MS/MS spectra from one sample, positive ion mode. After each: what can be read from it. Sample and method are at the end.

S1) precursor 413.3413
- Vs (above 50% of base peak): 83.0862 [C6H11+], 413.3409 [precursor], 107.0860 [C8H11+]
- S (20-50%): 69.0708 [C5H9+], 81.0706 [C6H9+], 55.0551 [C4H7+]
- M (5-20%): 67.0550 [C5H7+], 95.0860 [C7H11+], 97.1016 [C7H13+], 57.0707 [C4H9+], 79.0549 [C6H7+], 377.9598, 378.0049, 93.0705 [C7H9+], 133.1015 [C10H13+], 119.0858 [C9H11+], 159.1165 [C12H15+], 145.1017 [C11H13+], 395.3280, 105.0704 [C8H9+], 139.1484 [C10H19+], 109.1013 [C8H13+]
- W (below 5%): 187.1473, 135.1166 [C10H15+], 147.1161, 161.1315, 71.0862 [C5H11+], 157.1015, 175.1485, 257.1910, 121.1012, 261.3199, 71.0471, 89.1017, 377.9145, 151.9104
Annotation: The ion is C28H45O2+. Observed at 424 s.

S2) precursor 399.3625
- Vs (above 50% of base peak): 399.3618 [precursor], 381.3518 [C28H45+ loss of H2O]
- S (20-50%): 159.1171 [C12H15+], 145.1011 [C11H13+], 95.0861 [C7H11+], 147.1170 [C11H15+], 133.1015 [C10H13+], 81.0706 [C6H9+], 105.0704 [C8H9+], 69.0708 [C5H9+], 161.1329 [C12H17+]
- M (5-20%): 107.0861 [C8H11+], 173.1323 [C13H17+], 121.1016, 109.1018 [C8H13+], 119.0859 [C9H11+], 163.1120 [C11H15O+], 71.0863 [C5H11+], 177.1275 [C12H17O+], 199.1483 [C15H19+], 57.0708 [C4H9+], 123.1172 [C9H15+], 83.0862 [C6H11+], 93.0705 [C7H9+], 135.1170 [C10H15+], 97.1018 [C7H13+], 213.1638 [C16H21+], 131.0857 [C10H11+], 91.0550 [C7H7+], 201.1646 [C15H21+], 187.1482 [C14H19+], 67.0552 [C5H7+], 241.1951 [C18H25+], 149.1325 [C11H17+], 151.1120 [C10H15O+], 255.2115 [C19H27+]
Annotation: The ion is C28H47O+. Class: Steroids and steroid derivatives. Observed at 413 s.

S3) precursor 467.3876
- Vs (above 50% of base peak): 467.3867 [precursor], 109.1015 [C8H13+], 95.0860 [C7H11+], 407.3676 [C30H47+ loss of C2H4O2], 121.1013, 107.0858 [C8H11+]
- S (20-50%): 135.1168 [C10H15+], 147.1168 [C11H15+], 81.0705 [C6H9+], 189.1632, 133.1012 [C10H13+], 123.1167 [C9H15+], 177.1640 [C13H21+], 119.0858 [C9H11+], 149.1325 [C11H17+], 217.1952 [C16H25+], 69.0707 [C5H9+], 161.1327 [C12H17+], 93.0704 [C7H9+], 163.1484 [C12H19+], 191.1791 [C14H23+], 311.2743 [C23H35+], 175.1484 [C13H19+], 269.2260 [C20H29+], 159.1165 [C12H15+], 137.1324 [C10H17+]
- M (5-20%): 203.1798 [C15H23+], 187.1478 [C14H19+], 245.2262 [C18H29+], 67.0550 [C5H7+], 215.1795 [C16H23+], 105.0704 [C8H9+], 271.2425 [C20H31+], 371.2924, 173.1323 [C13H17+], 145.1009 [C11H13+]
Annotation: The ion is C32H51O2+. Observed at 452 s.

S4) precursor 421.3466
- Vs (above 50% of base peak): 217.1590 [C15H21O+], 421.3469 [precursor]
- S (20-50%): 173.1328 [C13H17+]
- M (5-20%): 175.1482 [C13H19+], 95.0863 [C7H11+], 121.1014, 159.1171 [C12H15+], 109.1014 [C8H13+], 133.1016 [C10H13+], 119.0858 [C9H11+], 107.0860 [C8H11+], 69.0706 [C5H9+], 199.1485 [C15H19+], 147.1167 [C11H15+], 191.1792 [C14H23+], 174.1407, 145.1019 [C11H13+]
- W (below 5%): 161.0964 [C11H13O+], 161.1328 [C12H17+], 184.1252, 403.3363 [C30H43+ loss of H2O], 123.1170 [C9H15+], 135.1169 [C10H15+], 157.1015 [C12H13+], 149.0966, 177.1638, 171.1164, 189.1643, 81.0703, 231.1747, 187.1483, 105.0701, 243.1752, 131.0855
Annotation: The ion is C30H45O+. Observed at 433 s.

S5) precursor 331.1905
- Vs (above 50% of base peak): 285.1850 [C19H25O2+ loss of CH2O2], 331.1904 [precursor]
- S (20-50%): 215.1068 [C14H15O2+], 267.1746 [C19H23O+ loss of CH2O2 + H2O]
- M (5-20%): 243.1380 [C16H19O2+ loss of C4H8O2], 191.1067 [C12H15O2+], 225.1273 [C16H17O+], 197.0965 [C14H13O+], 303.1961 [C19H27O3+ loss of CO], 229.1220 [C15H17O2+], 173.0597 [C11H9O2+], 289.1422, 217.1224 [C14H17O2+], 205.1228 [C13H17O2+], 69.0707
- W (below 5%): 313.1805 [C20H25O3+ loss of H2O], 203.1070 [C13H15O2+], 81.0705, 257.1907 [C18H25O+ loss of C2H2O3], 245.1545 [C16H21O2+ loss of C4H6O2], 149.0599 [C9H9O2+], 165.0912 [C10H13O2+], 242.1301, 187.0755 [C12H11O2+], 211.1120 [C15H15O+]
Annotation: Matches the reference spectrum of carnosol. Formula C20H26O4, ion [M+H]+, structure c1(C(C)C)cc2c(c(O)c1O)C13CCCC(C)(C)C1CC2OC3=O. Compound class: Lipids and lipid-like molecules / Prenol lipids. Observed at 417 s.

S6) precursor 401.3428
- Vs (above 50% of base peak): 401.3431 [precursor], 107.0864 [C8H11+]
- S (20-50%): 95.0864 [C7H11+], 81.0708 [C6H9+], 67.0554 [C5H7+]
- M (5-20%): 93.0708 [C7H9+], 79.0552 [C6H7+], 109.1022 [C8H13+], 355.3376 [C26H43+ loss of CH2O2], 133.1017 [C10H13+], 383.3331 [C27H43O+ loss of H2O], 105.0705 [C8H9+], 121.1019, 135.1172 [C10H15+], 71.0866 [C5H11+], 147.1173 [C11H15+], 83.0864 [C6H11+], 57.0710 [C4H9+], 69.0709 [C5H9+], 377.9851, 377.9426, 159.1176 [C12H15+], 145.1013 [C11H13+]
- W (below 5%): 149.1330 [C11H17+], 123.1171 [C9H15+], 119.0863 [C9H11+], 111.1178 [C8H15+], 97.1022 [C7H13+], 177.1641 [C13H21+], 85.1022 [C6H13+], 161.1333 [C12H17+], 215.1802 [C16H23+], 91.0551 [C7H7+], 273.2585 [C20H33+], 55.0554, 175.1481
Annotation: C27H45O2+; most likely C27H44O2 as [M+H]+. No structure assigned. Class: Steroids and steroid derivatives. Observed at 420 s.
Possible structures for C27H44O2 [M+H]+ (probability): 7-Oxocholesterol, CC(C)CCCC(C)C1CCC2C3C(=O)C=C4CC(O)CCC4(C)C3CCC12C: 0.30 | 7-Dehydrocholesterol 5,6-oxide, CC(C)CCCC(C)C1CCC2C3=CC4OC45CC(O)CCC5(C)C3CCC21C: 0.08 | C=C1CC(O)C(O)CC1=CC=C1CCCC2(C)C1CCC2C(C)CCCC(C)C: 0.06 | alfacalcidol, C=C1C(=CC=C2CCCC3(C)C2CCC3C(C)CCCC(C)C)CC(O)CC1O: 0.06 | CC(C)CCCC(C)C1CCC2C3CC(=O)C4C(=O)CCCC4(C)C3CCC12C: 0.04 | not listed: 0.46

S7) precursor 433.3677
- Vs (above 50% of base peak): 379.3365 [C28H43+ loss of 3 H2O], 397.3467 [C28H45O+ loss of 2 H2O]
- S (20-50%): 159.1170 [C12H15+], 95.0861 [C7H11+], 157.1013 [C12H13+], 147.1170 [C11H15+], 81.0706 [C6H9+], 145.1014 [C11H13+]
- M (5-20%): 133.1015 [C10H13+], 377.9646, 107.0857 [C8H11+], 173.1327 [C13H17+], 105.0702 [C8H9+], 109.1015 [C8H13+], 93.0706 [C7H9+], 171.1167 [C13H15+], 369.3518 [C27H45+ loss of CH2O2 + H2O], 121.1018, 69.0707 [C5H9+], 415.3583 [C28H47O2+ loss of H2O], 149.1327 [C11H17+], 197.1333 [C15H17+], 201.1648 [C15H21+], 57.0709 [C4H9+], 143.0859 [C11H11+], 97.1018 [C7H13+], 131.0857 [C10H11+], 377.9245, 211.1481 [C16H19+], 185.1316, 83.0866 [C6H11+], 111.1175 [C8H15+], 71.0862 [C5H11+], 119.0861 [C9H11+], 175.1131 [C12H15O+], 79.0549
Annotation: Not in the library, but it fragments like cholestan-6-oxo-3,5-diol (LMST01010126) (CC(C)CCCC(C)C1CCC2C3CC(=O)C4(O)CC(O)CCC4(C)C3CCC12C) offset by +14.0157 = +CH2. Formula C28H48O3, [M+H]+. Suggests one more CH2 (methylated form or homolog). The formula is firmer than the structure. Observed at 428 s.

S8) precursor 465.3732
- Vs (above 50% of base peak): 405.3519 [C30H45+ loss of C2H4O2]
- S (20-50%): 465.3739 [precursor], 95.0862 [C7H11+], 161.1327 [C12H17+], 175.1484 [C13H19+], 121.1016, 133.1015 [C10H13+]
- M (5-20%): 119.0860 [C9H11+], 109.1018 [C8H13+], 147.1171 [C11H15+], 107.0861 [C8H11+], 189.1641 [C14H21+], 81.0707 [C6H9+], 123.1172 [C9H15+], 159.1171 [C12H15+], 173.1324 [C13H17+], 213.1642 [C16H21+], 145.1015 [C11H13+], 149.1324 [C11H17+], 171.1170 [C13H15+], 137.1327 [C10H17+], 69.0709 [C5H9+], 187.1484 [C14H19+], 135.1169 [C10H15+], 267.2106 [C20H27+], 93.0705 [C7H9+], 227.1798 [C17H23+], 157.1015 [C12H13+], 105.0705 [C8H9+], 199.1489 [C15H19+], 241.1955 [C18H25+], 191.1799 [C14H23+], 83.0863 [C6H11+], 335.2742 [C25H35+], 201.1643 [C15H21+], 215.1795 [C16H23+]
Annotation: The ion is C32H49O2+. Observed at 427 s.

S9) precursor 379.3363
- Vs (above 50% of base peak): 379.3365 [precursor]
- S (20-50%): 157.1014 [C12H13+], 159.1172 [C12H15+]
- M (5-20%): 81.0708 [C6H9+], 105.0704 [C8H9+], 253.1955 [C19H25+], 107.0860 [C8H11+], 95.0861 [C7H11+], 57.0708 [C4H9+], 69.0707 [C5H9+], 295.2429 [C22H31+ loss of C6H12], 171.1172 [C13H15+], 71.0863 [C5H11+], 197.1327 [C15H17+], 225.1639 [C17H21+], 199.1487 [C15H19+], 67.0550 [C5H7+], 97.1018 [C7H13+], 187.1486 [C14H19+], 239.1805 [C18H23+], 93.0705 [C7H9+], 185.1335 [C14H17+], 147.1174 [C11H15+]
- W (below 5%): 145.1013 [C11H13+], 133.1018 [C10H13+], 149.1324 [C11H17+], 211.1490 [C16H19+], 83.0863 [C6H11+], 155.0856 [C12H11+], 143.0859 [C11H11+], 281.2269 [C21H29+ loss of C7H14], 183.1172 [C14H15+], 109.1019 [C8H13+], 135.1168 [C10H15+], 121.1018, 213.1646 [C16H21+]
Annotation: The ion is C28H43+. Observed at 429 s.
Possible structures (probability): Cc1c2c(cc3c1CCC1(C)C3CCC1C(C)CCC(C)C(C)C)CC(O)CC2 as [M+H-H2O]+: 0.11 | CC(C)C(C)CCC(C)C1CCC2C3=C(CCC21C)C1(C)CCC(O)CC1=CC3O as [M+H-2H2O]+ (in silico): 0.05 | not listed: 0.84

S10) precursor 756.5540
- Vs (above 50% of base peak): 184.0734 [C5H15NO4P+]
- S (20-50%): 756.5542 [precursor]
- M (5-20%): 86.0971 [C5H12N+], 125.0001 [C2H6O4P+]
- W (below 5%): 60.0816
Annotation: [M+H]+ of PC 34:3, C42H78NO8P (rule-based lipid annotation). Observed at 426 s.

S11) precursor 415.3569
- Vs (above 50% of base peak): 415.3571 [precursor]
- M (5-20%): 81.0707 [C6H9+], 95.0862 [C7H11+], 397.3461 [C28H45O+ loss of H2O], 119.0859 [C9H11+], 175.1116 [C12H15O+], 107.0861 [C8H11+], 379.3364 [C28H43+ loss of 2 H2O], 83.0863 [C6H11+], 97.1017 [C7H13+], 109.1018 [C8H13+], 159.1171 [C12H15+], 133.1013 [C10H13+]
- W (below 5%): 145.1011 [C11H13+], 157.1014 [C12H13+], 147.1168 [C11H15+], 135.1170 [C10H15+], 71.0863 [C5H11+], 69.0706 [C5H9+], 93.0703 [C7H9+], 253.1954, 121.1014, 149.1325 [C11H17+], 123.1169 [C9H15+], 105.0702 [C8H9+], 173.1323 [C13H17+], 131.0859 [C10H11+], 149.0961 [C10H13O+], 79.0548, 57.0708 [C4H9+], 163.1117 [C11H15O+], 85.1019 [C6H13+], 171.1168 [C13H15+], 211.1481 [C16H19+], 55.0550 [C4H7+], 163.1480 [C12H19+]
Annotation: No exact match. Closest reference: cholestan-6-oxo-3,5-diol (LMST01010126), CC(C)CCCC(C)C1CCC2C3CC(=O)C4(O)CC(O)CCC4(C)C3CCC12C ([M+H-H2O]+ 401.3414), shifted by +14.0157 (+CH2). That gives C28H47O2+. Reads as one more CH2 (methylated form or homolog). The link is tentative. Observed at 422 s.

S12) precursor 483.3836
- Vs (above 50% of base peak): 423.3628 [C30H47O+ loss of C2H4O2]
- S (20-50%): 217.1588 [C15H21O+], 173.1329 [C13H17+], 95.0863 [C7H11+], 109.1015 [C8H13+], 405.3526 [C30H45+ loss of C2H6O3], 81.0708 [C6H9+], 123.1171 [C9H15+], 121.1015
- M (5-20%): 175.1482 [C13H19+], 133.1016 [C10H13+], 107.0859 [C8H11+], 135.1171 [C10H15+], 483.3851 [precursor], 161.1327 [C12H17+], 69.0708 [C5H9+], 159.1174 [C12H15+], 119.0858 [C9H11+], 187.1486 [C14H19+], 269.2265 [C20H29+], 191.1798 [C14H23+], 163.1484 [C12H19+], 199.1480 [C15H19+], 149.1330 [C11H17+], 137.1332 [C10H17+], 377.9348, 189.1641 [C14H21+], 377.9765, 231.2108 [C17H27+], 147.1172 [C11H15+]
- W (below 5%): 89.0603, 191.1425, 83.0863 [C6H11+], 93.0705 [C7H9+], 67.0552 [C5H7+], 201.1646 [C15H21+]
Annotation: C32H51O3+; most likely C32H50O3 as [M+H]+. No structure assigned. Class: Prenol lipids. Observed at 426 s.

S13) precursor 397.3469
- Vs (above 50% of base peak): 397.3474 [precursor]
- S (20-50%): 379.3367 [C28H43+ loss of H2O], 175.1125 [C12H15O+], 95.0864 [C7H11+], 157.1017 [C12H13+], 159.1173 [C12H15+], 81.0707 [C6H9+]
- M (5-20%): 145.1016 [C11H13+], 147.1173 [C11H15+], 109.1020 [C8H13+], 69.0707 [C5H9+], 97.1018 [C7H13+], 119.0861 [C9H11+], 133.1015 [C10H13+], 173.1330 [C13H17+], 105.0705 [C8H9+], 123.1171 [C9H15+], 107.0862 [C8H11+], 149.1333 [C11H17+], 131.0860 [C10H11+], 57.0709 [C4H9+], 161.1331 [C12H17+], 135.1174 [C10H15+], 83.0865 [C6H11+], 93.0707 [C7H9+], 185.1334 [C14H17+], 253.1965 [C19H25+], 121.1012
- W (below 5%): 117.0706 [C9H9+], 369.3514 [C27H45+ loss of CO], 143.0857 [C11H11+], 225.1632 [C17H21+], 171.1176 [C13H15+], 189.1268, 71.0865 [C5H11+], 67.0553 [C5H7+]
Annotation: The ion is C28H45O+. Class: Steroids and steroid derivatives. Co-elutes with S7, which gives this ion as a fragment: possibly formed in the source. Observed at 429 s.

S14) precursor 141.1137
- Vs (above 50% of base peak): 141.1138 [precursor], 112.0875 [C5H10N3+ loss of CH3N]
- S (20-50%): 85.0769 [C4H9N2+ loss of C2H4N2], 86.0044, 116.9725, 98.0720 [C4H8N3+ loss of C2H5N]
- M (5-20%): 76.9992, 71.0614 [C3H7N2+ loss of C3H6N2], 58.0662 [C3H8N+ loss of C3H5N3], 95.0096, 117.9810
- W (below 5%): 114.9567, 125.9727, 70.0661, 98.9620
Annotation: C6H13N4+; most likely C6H12N4 as [M+H]+. No structure assigned. Class: Diazinanes. Observed at 510 s.
Possible structures for C6H12N4 [M+H]+ (probability): Methenamine, C1N2CN3CN1CN(C2)C3: 0.30 | 1,3,5,7-tetrazatricyclo[5.1.1.13,5]decane, C1N2CN1CN1CN(C1)C2: 0.27 | not listed: 0.43

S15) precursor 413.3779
- Vs (above 50% of base peak): 413.3785 [precursor], 395.3676 [C29H47+ loss of H2O], 159.1172 [C12H15+]
- S (20-50%): 81.0707 [C6H9+], 95.0861 [C7H11+], 145.1012 [C11H13+], 161.1327 [C12H17+], 147.1170 [C11H15+], 133.1014 [C10H13+], 69.0709 [C5H9+], 173.1330 [C13H17+], 213.1636 [C16H21+], 199.1480 [C15H19+]
- M (5-20%): 105.0705 [C8H9+], 109.1016 [C8H13+], 119.0858 [C9H11+], 107.0859 [C8H11+], 135.1171 [C10H15+], 57.0708 [C4H9+], 93.0705 [C7H9+], 71.0863 [C5H11+], 121.1015, 185.1326 [C14H17+], 83.0862 [C6H11+], 255.2113 [C19H27+], 187.1481 [C14H19+], 177.1276 [C12H17O+], 67.0551 [C5H7+], 241.1947 [C18H25+], 85.1019 [C6H13+], 123.1173 [C9H15+], 131.0856 [C10H11+], 215.1803 [C16H23+], 149.1333 [C11H17+], 97.1019 [C7H13+], 201.1644 [C15H21+]
Annotation: The ion is C29H49O+. Observed at 427 s.

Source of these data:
Sample origin: Tabernaemontana coffeoides
Mass spectrometer: Q Exactive
Material: leaves
Method: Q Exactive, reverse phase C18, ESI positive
Extract: ethyl acetate (100%)
Title: sdiv ecometabolomics toydataset
Accession: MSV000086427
